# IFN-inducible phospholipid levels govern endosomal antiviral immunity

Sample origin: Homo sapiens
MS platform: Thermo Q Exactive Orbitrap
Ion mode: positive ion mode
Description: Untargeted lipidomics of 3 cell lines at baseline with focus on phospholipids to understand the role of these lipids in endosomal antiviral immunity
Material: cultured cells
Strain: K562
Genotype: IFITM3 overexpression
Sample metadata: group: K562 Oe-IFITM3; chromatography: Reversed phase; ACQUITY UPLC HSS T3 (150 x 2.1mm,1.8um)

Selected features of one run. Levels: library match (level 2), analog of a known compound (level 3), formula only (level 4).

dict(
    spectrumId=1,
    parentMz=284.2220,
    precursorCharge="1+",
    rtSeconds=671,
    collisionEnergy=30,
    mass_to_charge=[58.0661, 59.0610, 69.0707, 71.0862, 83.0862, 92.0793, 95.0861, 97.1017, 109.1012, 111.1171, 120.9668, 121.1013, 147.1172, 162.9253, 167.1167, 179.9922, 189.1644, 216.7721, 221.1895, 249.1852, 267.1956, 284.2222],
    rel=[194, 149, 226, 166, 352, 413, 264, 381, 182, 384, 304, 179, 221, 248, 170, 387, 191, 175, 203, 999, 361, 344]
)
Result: Likely formula C16H26O3 ([M+NH4]+, ion C16H30NO3+). Confidence 0.91.
Peak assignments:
  284.2222: C16H30NO3+ precursor
  267.1956: C16H27O3+ loss of NH3
  249.1852: C16H25O2+ loss of H2O + NH3
  189.1644: C14H21+ loss of C2H9NO3
  147.1172: C11H15+
  121.1013: C9H13+
  111.1171: C8H15+
  109.1012: C8H13+
  97.1017: C7H13+
  95.0861: C7H11+
  83.0862: C6H11+
  71.0862: C5H11+
  69.0707: C5H9+
Candidates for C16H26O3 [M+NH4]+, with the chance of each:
  0.47 3-[(E)-dodec-1-enyl]oxolane-2,5-dione, CCCCCCCCCCC=CC1CC(=O)OC1=O
  0.53 other

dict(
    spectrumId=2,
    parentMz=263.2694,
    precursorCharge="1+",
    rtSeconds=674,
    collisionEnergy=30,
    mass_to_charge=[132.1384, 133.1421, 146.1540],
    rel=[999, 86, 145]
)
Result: Ion formula C14H35N2O2+; adduct and structure open. This ion alone may not settle the call. Confidence 0.92.
Peak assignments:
  146.1540: C8H20NO+
  132.1384: C7H18NO+

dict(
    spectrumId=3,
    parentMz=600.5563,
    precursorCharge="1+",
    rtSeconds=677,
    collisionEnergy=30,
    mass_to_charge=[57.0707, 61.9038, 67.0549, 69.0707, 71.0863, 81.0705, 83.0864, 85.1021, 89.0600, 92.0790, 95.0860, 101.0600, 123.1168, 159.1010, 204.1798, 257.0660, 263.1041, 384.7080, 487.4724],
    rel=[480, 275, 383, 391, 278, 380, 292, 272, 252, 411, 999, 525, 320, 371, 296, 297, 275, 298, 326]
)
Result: Best ion formula, uncertain: C36H74NO5+.
Peak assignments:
  487.4724: C30H63O4+
  123.1168: C9H15+
  101.0600: C5H9O2+
  95.0860: C7H11+
  85.1021: C6H13+
  83.0864: C6H11+
  81.0705: C6H9+
  71.0863: C5H11+
  69.0707: C5H9+
  67.0549: C5H7+
  57.0707: C4H9+

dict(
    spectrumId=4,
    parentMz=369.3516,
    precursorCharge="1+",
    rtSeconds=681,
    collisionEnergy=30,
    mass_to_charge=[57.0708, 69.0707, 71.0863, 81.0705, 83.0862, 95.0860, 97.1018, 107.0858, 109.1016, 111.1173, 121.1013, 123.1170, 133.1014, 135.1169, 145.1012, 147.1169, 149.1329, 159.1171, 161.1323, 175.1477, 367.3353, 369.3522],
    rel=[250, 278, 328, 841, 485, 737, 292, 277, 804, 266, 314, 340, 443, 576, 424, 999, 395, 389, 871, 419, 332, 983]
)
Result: Ion formula C27H45+; adduct and structure open. May be an in-source fragment. Confidence 1.00.
Peak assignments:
  369.3522: C27H45+ precursor
  175.1477: C13H19+
  161.1323: C12H17+
  159.1171: C12H15+
  149.1329: C11H17+
  147.1169: C11H15+
  145.1012: C11H13+
  135.1169: C10H15+
  133.1014: C10H13+
  123.1170: C9H15+
  121.1013: C9H13+
  111.1173: C8H15+
  109.1016: C8H13+
  107.0858: C8H11+
  97.1018: C7H13+
  95.0860: C7H11+
  83.0862: C6H11+
  81.0705: C6H9+
  71.0863: C5H11+
  69.0707: C5H9+
  57.0708: C4H9+

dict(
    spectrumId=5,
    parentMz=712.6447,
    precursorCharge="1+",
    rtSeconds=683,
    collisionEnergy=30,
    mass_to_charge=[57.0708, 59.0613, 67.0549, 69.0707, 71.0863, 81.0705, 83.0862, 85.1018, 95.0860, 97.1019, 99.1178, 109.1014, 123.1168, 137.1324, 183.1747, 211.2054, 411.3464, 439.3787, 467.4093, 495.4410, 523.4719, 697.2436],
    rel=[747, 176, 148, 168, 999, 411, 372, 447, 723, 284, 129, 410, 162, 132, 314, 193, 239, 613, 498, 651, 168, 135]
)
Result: Level 3: TG 40:0 | C43H82O6 | [M+NH4]+.
Peak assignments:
  495.4410: C31H59O4+
  439.3787: C27H51O4+
  211.2054: C14H27O+
  183.1747: C12H23O+
  137.1324: C10H17+
  123.1168: C9H15+
  109.1014: C8H13+
  99.1178: C7H15+
  97.1019: C7H13+
  95.0860: C7H11+
  85.1018: C6H13+
  83.0862: C6H11+
  81.0705: C6H9+
  71.0863: C5H11+
  69.0707: C5H9+
  67.0549: C5H7+
  57.0708: C4H9+

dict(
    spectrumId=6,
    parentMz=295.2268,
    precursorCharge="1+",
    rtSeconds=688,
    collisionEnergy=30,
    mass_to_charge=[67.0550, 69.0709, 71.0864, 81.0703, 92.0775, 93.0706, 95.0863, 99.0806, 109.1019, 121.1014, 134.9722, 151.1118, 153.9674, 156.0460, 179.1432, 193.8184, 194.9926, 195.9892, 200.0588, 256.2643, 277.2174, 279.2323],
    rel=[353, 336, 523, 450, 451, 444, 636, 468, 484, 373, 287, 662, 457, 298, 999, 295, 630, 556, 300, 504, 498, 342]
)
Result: Ion formula C18H31O3+; adduct and structure open. Confidence 1.00.
Peak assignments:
  277.2174: C18H29O2+ loss of H2O
  179.1432: C12H19O+
  151.1118: C10H15O+
  121.1014: C9H13+
  109.1019: C8H13+
  99.0806: C6H11O+
  95.0863: C7H11+
  93.0706: C7H9+
  81.0703: C6H9+
  71.0864: C5H11+
  69.0709: C5H9+
  67.0550: C5H7+

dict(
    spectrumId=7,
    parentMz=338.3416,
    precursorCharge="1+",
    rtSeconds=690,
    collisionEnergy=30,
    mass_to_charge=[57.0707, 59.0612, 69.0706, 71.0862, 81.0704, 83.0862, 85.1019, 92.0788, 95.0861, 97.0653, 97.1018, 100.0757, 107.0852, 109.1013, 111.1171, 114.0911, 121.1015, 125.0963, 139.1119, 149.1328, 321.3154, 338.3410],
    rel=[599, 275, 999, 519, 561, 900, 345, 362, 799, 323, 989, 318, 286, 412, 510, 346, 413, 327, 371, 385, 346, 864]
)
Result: Lipid FA 22:1 amide (C22H43NO, [M+H]+), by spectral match. The chain is known only by its carbons and double bonds.
Peak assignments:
  338.3410: C22H44NO+ precursor
  149.1328: C11H17+
  139.1119: C9H15O+
  125.0963: C8H13O+
  121.1015: C9H13+
  114.0911: C6H12NO+
  111.1171: C8H15+
  109.1013: C8H13+
  107.0852: C8H11+
  100.0757: C5H10NO+
  97.1018: C7H13+
  97.0653: C6H9O+
  95.0861: C7H11+
  85.1019: C6H13+
  83.0862: C6H11+
  81.0704: C6H9+
  71.0862: C5H11+
  69.0706: C5H9+
  57.0707: C4H9+

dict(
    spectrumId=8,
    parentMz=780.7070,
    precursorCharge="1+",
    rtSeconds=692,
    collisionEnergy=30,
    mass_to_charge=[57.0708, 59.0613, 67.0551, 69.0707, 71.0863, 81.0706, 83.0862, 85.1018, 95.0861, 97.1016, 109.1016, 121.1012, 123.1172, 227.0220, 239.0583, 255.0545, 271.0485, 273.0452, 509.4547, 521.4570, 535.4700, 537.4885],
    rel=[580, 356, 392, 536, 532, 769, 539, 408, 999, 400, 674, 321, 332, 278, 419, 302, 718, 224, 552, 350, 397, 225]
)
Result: Ion formula C48H94NO6+; adduct and structure open. Confidence 1.00.
Peak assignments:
  537.4885: C34H65O4+
  521.4570: C33H61O4+
  123.1172: C9H15+
  121.1012: C9H13+
  109.1016: C8H13+
  97.1016: C7H13+
  95.0861: C7H11+
  85.1018: C6H13+
  83.0862: C6H11+
  81.0706: C6H9+
  71.0863: C5H11+
  69.0707: C5H9+
  67.0551: C5H7+
  57.0708: C4H9+

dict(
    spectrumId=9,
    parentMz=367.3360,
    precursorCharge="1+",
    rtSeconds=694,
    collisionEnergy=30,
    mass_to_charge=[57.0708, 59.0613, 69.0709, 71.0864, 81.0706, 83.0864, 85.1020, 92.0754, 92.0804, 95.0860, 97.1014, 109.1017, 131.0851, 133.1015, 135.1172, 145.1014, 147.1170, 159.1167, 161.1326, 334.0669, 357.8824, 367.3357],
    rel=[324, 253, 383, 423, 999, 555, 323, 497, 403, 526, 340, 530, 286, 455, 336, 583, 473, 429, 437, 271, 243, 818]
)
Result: Ion formula C27H43+; adduct and structure open. Class: Steroids and steroid derivatives. Confidence 0.97.
Peak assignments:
  367.3357: C27H43+ precursor
  161.1326: C12H17+
  159.1167: C12H15+
  147.1170: C11H15+
  145.1014: C11H13+
  135.1172: C10H15+
  133.1015: C10H13+
  131.0851: C10H11+
  109.1017: C8H13+
  97.1014: C7H13+
  95.0860: C7H11+
  85.1020: C6H13+
  83.0864: C6H11+
  81.0706: C6H9+
  71.0864: C5H11+
  69.0709: C5H9+
  57.0708: C4H9+
Candidates, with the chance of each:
  0.31 4beta-hydroxy-cholesterol (LMST01010014), CC(C)CCCC(C)C1CCC2C3CC=C4C(O)C(O)CCC4(C)C3CCC12C as [M+H-2H2O]+
  0.08 7alpha-Hydroxycholesterol, CC(C)CCCC(C)C1CCC2C3C(O)C=C4CC(O)CCC4(C)C3CCC12C as [M+H-2H2O]+
  0.03 Previtamin D3, CC1=C(C=CC2=CCCC3(C)C2CCC3C(C)CCCC(C)C)CC(O)CC1 as [M+H-H2O]+
  0.03 20S-Hydroxycholesterol, CC(C)CCCC(C)(O)C1CCC2C3CC=C4CC(O)CCC4(C)C3CCC21C as [M+H-2H2O]+
  0.03 CC(C)CCCC(C)C1CCC2C3CC(O)C4=CC(O)CCC4(C)C3CCC12C as [M+H-2H2O]+
  0.52 other

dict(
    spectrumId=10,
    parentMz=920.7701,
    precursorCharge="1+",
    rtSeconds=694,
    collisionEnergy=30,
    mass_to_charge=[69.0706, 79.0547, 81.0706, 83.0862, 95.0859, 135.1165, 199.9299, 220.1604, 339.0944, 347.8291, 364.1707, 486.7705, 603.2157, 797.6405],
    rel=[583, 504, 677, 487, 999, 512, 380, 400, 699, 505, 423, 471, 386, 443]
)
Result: Best ion formula, uncertain: C59H102NO6+.
Peak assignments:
  135.1165: C10H15+
  95.0859: C7H11+
  83.0862: C6H11+
  81.0706: C6H9+
  79.0547: C6H7+
  69.0706: C5H9+

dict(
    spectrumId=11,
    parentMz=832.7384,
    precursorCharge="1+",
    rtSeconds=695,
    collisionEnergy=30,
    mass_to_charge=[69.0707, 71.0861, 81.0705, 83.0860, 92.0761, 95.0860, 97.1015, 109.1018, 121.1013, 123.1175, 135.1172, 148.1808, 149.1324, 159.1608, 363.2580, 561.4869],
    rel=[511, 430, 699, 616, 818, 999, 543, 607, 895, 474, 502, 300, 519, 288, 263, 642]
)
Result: Ion formula C52H98NO6+; adduct and structure open. Confidence 0.95.
Peak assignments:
  363.2580: C25H33NO+•
  149.1324: C11H17+
  135.1172: C10H15+
  123.1175: C9H15+
  121.1013: C9H13+
  109.1018: C8H13+
  97.1015: C7H13+
  95.0860: C7H11+
  83.0860: C6H11+
  81.0705: C6H9+
  71.0861: C5H11+
  69.0707: C5H9+

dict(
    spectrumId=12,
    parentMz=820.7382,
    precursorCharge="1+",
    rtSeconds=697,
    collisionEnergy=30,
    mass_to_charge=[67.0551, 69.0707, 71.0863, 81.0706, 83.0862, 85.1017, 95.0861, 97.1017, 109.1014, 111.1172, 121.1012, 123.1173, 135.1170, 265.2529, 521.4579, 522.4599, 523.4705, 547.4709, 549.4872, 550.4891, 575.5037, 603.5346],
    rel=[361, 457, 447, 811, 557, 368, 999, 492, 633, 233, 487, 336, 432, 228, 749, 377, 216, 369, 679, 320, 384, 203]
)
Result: triacylglycerol; TG 48:2; C51H94O6; [M+NH4]+.
Peak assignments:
  603.5346: C39H71O4+
  575.5037: C37H67O4+
  521.4579: C33H61O4+
  265.2529: C18H33O+
  135.1170: C10H15+
  123.1173: C9H15+
  121.1012: C9H13+
  111.1172: C8H15+
  109.1014: C8H13+
  97.1017: C7H13+
  95.0861: C7H11+
  85.1017: C6H13+
  83.0862: C6H11+
  81.0706: C6H9+
  71.0863: C5H11+
  69.0707: C5H9+
  67.0551: C5H7+

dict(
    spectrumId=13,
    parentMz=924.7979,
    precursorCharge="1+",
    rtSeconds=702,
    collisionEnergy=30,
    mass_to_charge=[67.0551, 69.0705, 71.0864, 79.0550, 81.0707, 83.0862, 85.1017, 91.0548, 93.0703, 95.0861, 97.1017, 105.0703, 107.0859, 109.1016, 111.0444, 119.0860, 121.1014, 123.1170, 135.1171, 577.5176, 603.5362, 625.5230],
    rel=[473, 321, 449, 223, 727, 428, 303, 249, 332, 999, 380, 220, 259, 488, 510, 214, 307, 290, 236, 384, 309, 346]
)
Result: triacylglycerol; TG 56:6; C59H102O6; [M+NH4]+.
Peak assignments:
  625.5230: C41H69O4+
  603.5362: C39H71O4+
  135.1171: C10H15+
  123.1170: C9H15+
  121.1014: C9H13+
  119.0860: C9H11+
  111.0444: C6H7O2+
  109.1016: C8H13+
  107.0859: C8H11+
  105.0703: C8H9+
  97.1017: C7H13+
  95.0861: C7H11+
  93.0703: C7H9+
  91.0548: C7H7+
  85.1017: C6H13+
  83.0862: C6H11+
  81.0707: C6H9+
  79.0550: C6H7+
  71.0864: C5H11+
  69.0705: C5H9+
  67.0551: C5H7+

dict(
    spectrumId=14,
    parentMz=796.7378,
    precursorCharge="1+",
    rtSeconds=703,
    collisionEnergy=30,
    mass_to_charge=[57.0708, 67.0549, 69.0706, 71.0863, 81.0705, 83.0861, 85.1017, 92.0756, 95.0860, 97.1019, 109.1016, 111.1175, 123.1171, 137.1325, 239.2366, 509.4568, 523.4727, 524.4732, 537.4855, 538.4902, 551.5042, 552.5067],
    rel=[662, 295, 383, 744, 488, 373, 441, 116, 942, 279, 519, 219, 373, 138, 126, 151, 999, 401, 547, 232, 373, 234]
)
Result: [M+NH4]+ of TG 46:0, C49H94O6 (rule-based lipid annotation).
Peak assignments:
  551.5042: C35H67O4+
  523.4727: C33H63O4+
  509.4568: C32H61O4+
  137.1325: C10H17+
  123.1171: C9H15+
  111.1175: C8H15+
  109.1016: C8H13+
  97.1019: C7H13+
  95.0860: C7H11+
  85.1017: C6H13+
  83.0861: C6H11+
  81.0705: C6H9+
  71.0863: C5H11+
  69.0706: C5H9+
  67.0549: C5H7+
  57.0708: C4H9+

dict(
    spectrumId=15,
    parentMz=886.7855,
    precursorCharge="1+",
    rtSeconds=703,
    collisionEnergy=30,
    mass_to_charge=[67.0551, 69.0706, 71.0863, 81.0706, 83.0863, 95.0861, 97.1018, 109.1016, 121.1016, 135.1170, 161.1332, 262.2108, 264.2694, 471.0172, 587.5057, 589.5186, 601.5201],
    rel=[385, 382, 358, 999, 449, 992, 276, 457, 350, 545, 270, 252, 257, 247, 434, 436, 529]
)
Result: Ion formula C56H104NO6+; adduct and structure open. Confidence 1.00.
Peak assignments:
  601.5201: C39H69O4+
  587.5057: C38H67O4+
  264.2694: C18H34N+
  161.1332: C12H17+
  135.1170: C10H15+
  121.1016: C9H13+
  109.1016: C8H13+
  97.1018: C7H13+
  95.0861: C7H11+
  83.0863: C6H11+
  81.0706: C6H9+
  71.0863: C5H11+
  69.0706: C5H9+
  67.0551: C5H7+

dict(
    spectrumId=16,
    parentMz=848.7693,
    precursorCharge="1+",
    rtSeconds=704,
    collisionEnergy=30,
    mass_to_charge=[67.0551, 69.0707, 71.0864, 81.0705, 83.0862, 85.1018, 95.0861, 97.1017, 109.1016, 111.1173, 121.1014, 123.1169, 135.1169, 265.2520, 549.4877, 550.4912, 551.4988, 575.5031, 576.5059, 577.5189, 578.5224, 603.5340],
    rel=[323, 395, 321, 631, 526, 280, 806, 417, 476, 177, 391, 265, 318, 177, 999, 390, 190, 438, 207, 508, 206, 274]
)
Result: triacylglycerol; TG 50:2; C53H98O6; [M+NH4]+. Only the total of carbons and double bonds is known.
Peak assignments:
  549.4877: C35H65O4+
  135.1169: C10H15+
  123.1169: C9H15+
  121.1014: C9H13+
  111.1173: C8H15+
  109.1016: C8H13+
  97.1017: C7H13+
  95.0861: C7H11+
  85.1018: C6H13+
  83.0862: C6H11+
  81.0705: C6H9+
  71.0864: C5H11+
  69.0707: C5H9+
  67.0551: C5H7+

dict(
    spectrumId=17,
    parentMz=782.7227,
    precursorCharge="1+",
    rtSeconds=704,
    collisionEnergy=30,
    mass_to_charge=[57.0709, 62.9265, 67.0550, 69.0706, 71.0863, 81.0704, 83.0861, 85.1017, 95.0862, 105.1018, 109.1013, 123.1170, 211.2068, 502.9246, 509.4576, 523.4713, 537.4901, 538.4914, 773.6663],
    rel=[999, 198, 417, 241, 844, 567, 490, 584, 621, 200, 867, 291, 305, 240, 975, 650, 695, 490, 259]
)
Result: Lipid: TG 45:0 (C48H92O6, [M+NH4]+).
Peak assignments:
  537.4901: C34H65O4+
  509.4576: C32H61O4+
  211.2068: C14H27O+
  123.1170: C9H15+
  109.1013: C8H13+
  95.0862: C7H11+
  85.1017: C6H13+
  83.0861: C6H11+
  81.0704: C6H9+
  71.0863: C5H11+
  69.0706: C5H9+
  67.0550: C5H7+
  57.0709: C4H9+

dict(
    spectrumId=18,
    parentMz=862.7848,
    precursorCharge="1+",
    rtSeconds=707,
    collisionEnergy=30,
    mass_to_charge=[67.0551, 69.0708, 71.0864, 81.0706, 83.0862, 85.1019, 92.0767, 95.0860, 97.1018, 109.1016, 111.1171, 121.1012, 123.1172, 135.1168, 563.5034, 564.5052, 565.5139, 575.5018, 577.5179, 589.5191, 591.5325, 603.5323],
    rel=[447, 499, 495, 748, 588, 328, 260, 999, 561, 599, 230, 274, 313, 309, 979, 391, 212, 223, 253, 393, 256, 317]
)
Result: triacylglycerol; TG 51:2; C54H100O6; [M+NH4]+.
Peak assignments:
  589.5191: C38H69O4+
  563.5034: C36H67O4+
  135.1168: C10H15+
  123.1172: C9H15+
  121.1012: C9H13+
  111.1171: C8H15+
  109.1016: C8H13+
  97.1018: C7H13+
  95.0860: C7H11+
  85.1019: C6H13+
  83.0862: C6H11+
  81.0706: C6H9+
  71.0864: C5H11+
  69.0708: C5H9+
  67.0551: C5H7+

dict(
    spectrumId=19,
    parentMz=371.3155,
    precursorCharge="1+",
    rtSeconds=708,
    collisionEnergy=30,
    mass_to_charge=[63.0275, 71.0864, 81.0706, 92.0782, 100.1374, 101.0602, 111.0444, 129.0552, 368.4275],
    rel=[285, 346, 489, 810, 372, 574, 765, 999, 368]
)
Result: Ion formula C22H43O4+; adduct and structure open. Confidence 0.99.
Peak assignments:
  129.0552: C6H9O3+
  111.0444: C6H7O2+
  101.0602: C5H9O2+
  81.0706: C6H9+
  71.0864: C5H11+

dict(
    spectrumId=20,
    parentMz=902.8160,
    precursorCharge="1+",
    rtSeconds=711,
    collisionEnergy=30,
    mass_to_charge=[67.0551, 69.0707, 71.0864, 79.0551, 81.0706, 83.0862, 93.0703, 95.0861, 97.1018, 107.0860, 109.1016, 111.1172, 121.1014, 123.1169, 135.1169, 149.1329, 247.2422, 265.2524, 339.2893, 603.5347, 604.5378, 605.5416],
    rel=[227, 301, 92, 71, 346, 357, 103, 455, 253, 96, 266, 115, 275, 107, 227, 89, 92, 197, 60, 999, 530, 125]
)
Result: triacylglycerol; TG 54:3; C57H104O6; [M+NH4]+.
Peak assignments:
  603.5347: C39H71O4+
  247.2422: C18H31+
  149.1329: C11H17+
  135.1169: C10H15+
  123.1169: C9H15+
  121.1014: C9H13+
  111.1172: C8H15+
  109.1016: C8H13+
  107.0860: C8H11+
  97.1018: C7H13+
  95.0861: C7H11+
  93.0703: C7H9+
  83.0862: C6H11+
  81.0706: C6H9+
  79.0551: C6H7+
  71.0864: C5H11+
  69.0707: C5H9+
  67.0551: C5H7+

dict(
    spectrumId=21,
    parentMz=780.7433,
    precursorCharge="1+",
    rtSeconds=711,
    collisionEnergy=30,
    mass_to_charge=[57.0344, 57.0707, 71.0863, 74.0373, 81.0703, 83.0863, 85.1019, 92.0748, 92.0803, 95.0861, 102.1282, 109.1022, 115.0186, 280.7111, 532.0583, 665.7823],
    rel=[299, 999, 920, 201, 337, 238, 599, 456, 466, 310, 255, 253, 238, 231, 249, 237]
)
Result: Ion formula C49H98NO5+; adduct and structure open. Confidence 0.99.
Peak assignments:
  109.1022: C8H13+
  95.0861: C7H11+
  85.1019: C6H13+
  83.0863: C6H11+
  81.0703: C6H9+
  71.0863: C5H11+
  57.0707: C4H9+
  57.0344: C3H5O+

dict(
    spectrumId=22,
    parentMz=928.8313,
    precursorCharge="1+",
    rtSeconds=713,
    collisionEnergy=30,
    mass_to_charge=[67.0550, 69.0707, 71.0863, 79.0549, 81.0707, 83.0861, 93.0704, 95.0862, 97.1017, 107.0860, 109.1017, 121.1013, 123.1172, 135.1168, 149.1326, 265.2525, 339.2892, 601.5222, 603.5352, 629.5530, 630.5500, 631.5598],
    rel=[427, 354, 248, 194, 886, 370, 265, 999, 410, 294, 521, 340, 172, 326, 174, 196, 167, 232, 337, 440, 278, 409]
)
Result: Level 3: TG 56:4 | C59H106O6 | [M+NH4]+.
Peak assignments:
  629.5530: C41H73O4+
  603.5352: C39H71O4+
  601.5222: C39H69O4+
  265.2525: C18H33O+
  149.1326: C11H17+
  135.1168: C10H15+
  123.1172: C9H15+
  121.1013: C9H13+
  109.1017: C8H13+
  107.0860: C8H11+
  97.1017: C7H13+
  95.0862: C7H11+
  93.0704: C7H9+
  83.0861: C6H11+
  81.0707: C6H9+
  79.0549: C6H7+
  71.0863: C5H11+
  69.0707: C5H9+
  67.0550: C5H7+

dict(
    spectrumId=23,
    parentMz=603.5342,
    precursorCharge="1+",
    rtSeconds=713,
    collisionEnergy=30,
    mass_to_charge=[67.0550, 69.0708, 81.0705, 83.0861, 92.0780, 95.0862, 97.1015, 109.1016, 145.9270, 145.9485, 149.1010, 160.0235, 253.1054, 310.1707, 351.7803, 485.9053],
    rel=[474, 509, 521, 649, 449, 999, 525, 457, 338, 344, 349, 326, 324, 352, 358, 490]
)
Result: Ion formula C39H71O4+; adduct and structure open. Confidence 0.94.
Peak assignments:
  109.1016: C8H13+
  97.1015: C7H13+
  95.0862: C7H11+
  83.0861: C6H11+
  81.0705: C6H9+
  69.0708: C5H9+
  67.0550: C5H7+

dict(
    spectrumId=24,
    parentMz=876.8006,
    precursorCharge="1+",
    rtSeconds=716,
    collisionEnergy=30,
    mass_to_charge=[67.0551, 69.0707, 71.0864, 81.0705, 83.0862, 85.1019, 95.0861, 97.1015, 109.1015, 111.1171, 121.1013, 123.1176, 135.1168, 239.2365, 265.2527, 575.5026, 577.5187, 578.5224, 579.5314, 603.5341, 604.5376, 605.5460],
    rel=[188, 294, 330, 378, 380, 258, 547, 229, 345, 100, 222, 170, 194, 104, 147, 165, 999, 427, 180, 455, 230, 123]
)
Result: [M+NH4]+ of TG 52:2, C55H102O6 (rule-based lipid annotation).
Peak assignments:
  265.2527: C18H33O+
  135.1168: C10H15+
  123.1176: C9H15+
  121.1013: C9H13+
  111.1171: C8H15+
  109.1015: C8H13+
  97.1015: C7H13+
  95.0861: C7H11+
  85.1019: C6H13+
  83.0862: C6H11+
  81.0705: C6H9+
  71.0864: C5H11+
  69.0707: C5H9+
  67.0551: C5H7+

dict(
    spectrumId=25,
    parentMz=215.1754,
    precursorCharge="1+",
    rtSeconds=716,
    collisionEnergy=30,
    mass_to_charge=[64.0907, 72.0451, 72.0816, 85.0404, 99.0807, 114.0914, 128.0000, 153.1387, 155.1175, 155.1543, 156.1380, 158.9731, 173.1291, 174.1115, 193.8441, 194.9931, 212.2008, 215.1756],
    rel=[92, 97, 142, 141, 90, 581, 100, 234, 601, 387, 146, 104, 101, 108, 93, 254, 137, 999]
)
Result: Likely formula C11H22N2O2 ([M+H]+, ion C11H23N2O2+). Confidence 0.93.
Peak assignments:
  215.1756: C11H23N2O2+ precursor
  173.1291: C8H17N2O2+ loss of C3H6
  156.1380: C9H18NO+ loss of C2H5NO
  155.1543: C9H19N2+ loss of C2H4O2
  155.1175: C8H15N2O+ loss of C3H8O
  153.1387: C9H17N2+ loss of C2H6O2
  114.0914: C6H12NO+
  99.0807: C6H11O+
  85.0404: C3H5N2O+
  72.0816: C4H10N+
  72.0451: C3H6NO+
Candidates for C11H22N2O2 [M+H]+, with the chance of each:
  0.11 CC(=O)CC(C)NCCCCNC(C)=O
  0.06 N-(4-acetamidobutyl)pentanamide, CCCCC(=O)NCCCCNC(C)=O (in silico)
  0.83 other
